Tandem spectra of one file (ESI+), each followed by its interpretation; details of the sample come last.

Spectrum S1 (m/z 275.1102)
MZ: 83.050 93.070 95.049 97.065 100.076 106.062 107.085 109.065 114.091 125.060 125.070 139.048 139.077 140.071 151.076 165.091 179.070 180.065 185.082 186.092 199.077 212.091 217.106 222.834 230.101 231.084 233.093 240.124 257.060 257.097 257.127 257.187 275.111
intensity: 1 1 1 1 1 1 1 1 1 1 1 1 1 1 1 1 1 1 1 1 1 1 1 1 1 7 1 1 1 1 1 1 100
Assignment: Likely formula C10H20O7 ([M+Na]+, ion C10H20NaO7+). Another ion of the same compound would help confirm this. Confidence 0.93. Retention 2.4 min.
Peaks:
- 83.050: C5H7O+
- 93.070: C7H9+
- 95.049: C6H7O+
- 97.065: C6H9O+
- 107.085: C8H11+
- 109.065: C7H9O+
- 125.060: C7H9O2+
- 151.076: C9H11O2+
- 179.070: C10H11O3+
- 185.082: C9H13O4+
- 231.084: C8H16NaO6+
- 275.111: C10H20NaO7+ precursor

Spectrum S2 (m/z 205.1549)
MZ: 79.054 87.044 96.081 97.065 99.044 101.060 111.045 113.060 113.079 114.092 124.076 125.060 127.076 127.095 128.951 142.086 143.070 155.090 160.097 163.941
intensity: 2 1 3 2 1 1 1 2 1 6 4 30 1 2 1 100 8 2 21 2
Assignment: Composition C9H21N2O3+; not identified further. Confidence 1.00. Retention 2.2 min.
Peaks:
- 114.092: C6H12NO+
- 142.086: C7H12NO2+
- 160.097: C7H14NO3+

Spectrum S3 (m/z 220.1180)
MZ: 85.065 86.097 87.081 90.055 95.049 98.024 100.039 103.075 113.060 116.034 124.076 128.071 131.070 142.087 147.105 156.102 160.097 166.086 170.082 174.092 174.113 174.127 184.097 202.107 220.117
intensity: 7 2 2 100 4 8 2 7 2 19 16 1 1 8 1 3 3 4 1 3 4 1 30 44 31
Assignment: Putatively pantothenic acid (C9H17NO5, [M+H]+): CC(C)(CO)C(O)C(=O)NCCC(=O)O A positional isomer or stereoisomer could give the same spectrum. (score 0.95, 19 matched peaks). Retention 1.9 min.
Peaks:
- 85.065: C5H9O+
- 86.097: C5H12N+
- 87.081: C5H11O+
- 90.055: C3H8NO2+
- 95.049: C6H7O+
- 98.024: C4H4NO2+
- 100.039: C4H6NO2+
- 103.075: C5H11O2+ from *C(O)C(C)(C)CO
- 113.060: C6H9O2+
- 116.034: C4H6NO3+ from *C(=O)NCCC(=O)O
- 124.076: C7H10NO+
- 131.070: C6H11O3+ from *C(=O)C(O)C(C)(C)CO
- 142.087: C7H12NO2+
- 156.102: C8H14NO2+
- 160.097: C7H14NO3+ from *CNC(=O)C(O)C(C)(C)CO
- 166.086: C9H12NO2+
- 174.113: C8H16NO3+
- 184.097: C9H14NO3+
- 202.107: C9H16NO4+
- 220.117: C9H18NO5+ precursor

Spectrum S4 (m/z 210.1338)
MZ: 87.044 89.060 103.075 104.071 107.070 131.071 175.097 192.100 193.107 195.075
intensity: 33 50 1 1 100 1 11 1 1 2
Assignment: Composition C8H20NO5+; not identified further. Confidence 1.00. Retention 2.2 min.
Peaks:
- 87.044: C4H7O2+
- 89.060: C4H9O2+
- 107.070: C4H11O3+
- 175.097: C8H15O4+

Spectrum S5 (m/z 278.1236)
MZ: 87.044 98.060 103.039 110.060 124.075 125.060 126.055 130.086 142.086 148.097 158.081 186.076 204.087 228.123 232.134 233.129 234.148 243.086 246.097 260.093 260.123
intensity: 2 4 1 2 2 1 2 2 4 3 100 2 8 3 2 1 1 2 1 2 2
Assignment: Likely formula C11H19NO7 ([M+H]+, ion C11H20NO7+). Likely class: Carboxylic acids and derivatives. Confidence 0.97. Retention 2.6 min.
Peaks:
- 142.086: C7H12NO2+
- 158.081: C7H12NO3+
- 204.087: C8H14NO5+

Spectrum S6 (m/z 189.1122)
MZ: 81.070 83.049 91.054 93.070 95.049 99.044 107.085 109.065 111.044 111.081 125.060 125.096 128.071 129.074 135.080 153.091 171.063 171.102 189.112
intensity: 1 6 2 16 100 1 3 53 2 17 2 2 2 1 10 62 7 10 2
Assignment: Composition C9H17O4+; not identified further. Confidence 1.00. Retention 1.2 min.
Peaks:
- 83.049: C5H7O+
- 93.070: C7H9+
- 95.049: C6H7O+
- 109.065: C7H9O+
- 111.081: C7H11O+
- 135.080: C9H11O+
- 153.091: C9H13O2+
- 171.102: C9H15O3+
- 189.112: C9H17O4+ precursor

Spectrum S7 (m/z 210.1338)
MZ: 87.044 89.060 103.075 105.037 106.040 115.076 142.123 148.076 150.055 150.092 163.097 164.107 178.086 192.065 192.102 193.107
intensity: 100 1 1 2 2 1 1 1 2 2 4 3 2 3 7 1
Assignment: Likely formula C8H16O5 ([M+NH4]+, ion C8H20NO5+). Confidence 0.98. Retention 2.8 min.
Candidates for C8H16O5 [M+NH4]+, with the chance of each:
- 2-[2-(2-hydroxyethoxy)ethoxy]ethyl acetate, CC(=O)OCCOCCOCCO, p=0.28
- none of these, p=0.72
Peaks:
- 87.044: C4H7O2+
- 163.097: C7H15O4+

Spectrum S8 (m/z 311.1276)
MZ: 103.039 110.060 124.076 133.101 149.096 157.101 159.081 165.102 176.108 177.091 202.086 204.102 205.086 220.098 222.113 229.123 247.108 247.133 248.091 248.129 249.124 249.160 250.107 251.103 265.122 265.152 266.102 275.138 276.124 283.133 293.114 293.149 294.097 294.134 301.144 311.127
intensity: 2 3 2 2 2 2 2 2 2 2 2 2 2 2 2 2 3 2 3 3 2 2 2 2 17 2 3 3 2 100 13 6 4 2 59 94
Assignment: Composition C19H19O4+; not identified further. Confidence 0.98. Retention 3.0 min.
Peaks:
- 283.133: C18H19O3+
- 311.127: C19H19O4+ precursor

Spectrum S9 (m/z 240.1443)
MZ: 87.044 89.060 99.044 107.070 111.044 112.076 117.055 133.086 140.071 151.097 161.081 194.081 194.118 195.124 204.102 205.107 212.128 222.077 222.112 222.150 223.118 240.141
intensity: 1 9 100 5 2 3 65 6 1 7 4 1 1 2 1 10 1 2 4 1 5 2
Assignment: Composition C9H22NO6+; not identified further. Confidence 1.00. Retention 2.3 min.
Peaks:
- 89.060: C4H9O2+
- 99.044: C5H7O2+
- 107.070: C4H11O3+
- 117.055: C5H9O3+
- 133.086: C6H13O3+
- 151.097: C6H15O4+
- 161.081: C7H13O4+
- 205.107: C9H17O5+
- 223.118: C9H19O6+

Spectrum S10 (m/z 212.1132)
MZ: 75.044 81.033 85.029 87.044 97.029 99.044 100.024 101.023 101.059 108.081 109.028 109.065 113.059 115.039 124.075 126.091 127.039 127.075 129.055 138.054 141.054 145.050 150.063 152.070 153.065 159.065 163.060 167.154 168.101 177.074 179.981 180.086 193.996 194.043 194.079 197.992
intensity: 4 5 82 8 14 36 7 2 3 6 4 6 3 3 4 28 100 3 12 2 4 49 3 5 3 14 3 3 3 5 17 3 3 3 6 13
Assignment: Likely formula C7H14O6 ([M+NH4]+, ion C7H18NO6+). Confidence 0.95. Retention 0.7 min.
Peaks:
- 81.033: C5H5O+
- 85.029: C4H5O2+
- 87.044: C4H7O2+
- 97.029: C5H5O2+
- 99.044: C5H7O2+
- 127.039: C6H7O3+
- 129.055: C6H9O3+
- 145.050: C6H9O4+
- 159.065: C7H11O4+

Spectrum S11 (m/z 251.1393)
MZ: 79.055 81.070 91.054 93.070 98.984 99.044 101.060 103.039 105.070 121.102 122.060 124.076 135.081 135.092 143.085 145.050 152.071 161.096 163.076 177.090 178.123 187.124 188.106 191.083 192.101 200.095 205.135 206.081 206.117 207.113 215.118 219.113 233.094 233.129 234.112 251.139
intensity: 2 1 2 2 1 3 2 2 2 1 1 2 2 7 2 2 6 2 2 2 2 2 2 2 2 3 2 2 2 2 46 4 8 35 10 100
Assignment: Likely formula C13H18N2O3 ([M+H]+, ion C13H19N2O3+). Confidence 0.70. Retention 2.9 min.
Peaks:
- 93.070: C7H9+
- 99.044: C5H7O2+
- 105.070: C8H9+
- 124.076: C7H10NO+
- 135.081: C9H11O+
- 135.092: C8H11N2+
- 152.071: C8H10NO2+
- 163.076: C10H11O2+
- 191.083: C10H11N2O2+
- 206.081: C11H12NO3+
- 206.117: C12H16NO2+
- 215.118: C13H15N2O+
- 219.113: C12H15N2O2+
- 233.129: C13H17N2O2+
- 234.112: C13H16NO3+
- 251.139: C13H19N2O3+ precursor

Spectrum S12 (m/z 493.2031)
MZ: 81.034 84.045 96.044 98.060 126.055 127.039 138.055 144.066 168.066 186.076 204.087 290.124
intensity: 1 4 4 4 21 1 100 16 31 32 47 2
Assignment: Composition C20H33N2O12+; not identified further. Likely class: Organooxygen compounds. Confidence 1.00. Retention 2.6 min.
Peaks:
- 96.044: C5H6NO+
- 98.060: C5H8NO+
- 126.055: C6H8NO2+
- 138.055: C7H8NO2+
- 144.066: C6H10NO3+
- 168.066: C8H10NO3+
- 186.076: C8H12NO4+
- 204.087: C8H14NO5+

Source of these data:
Source given for the study: environmental samples
Mass spectrometer: Q Exactive
Material: reef water dissolved organic matter
Setting: coral reef
Title: Moorea2021 Diel PearlJam Recharge
Accession: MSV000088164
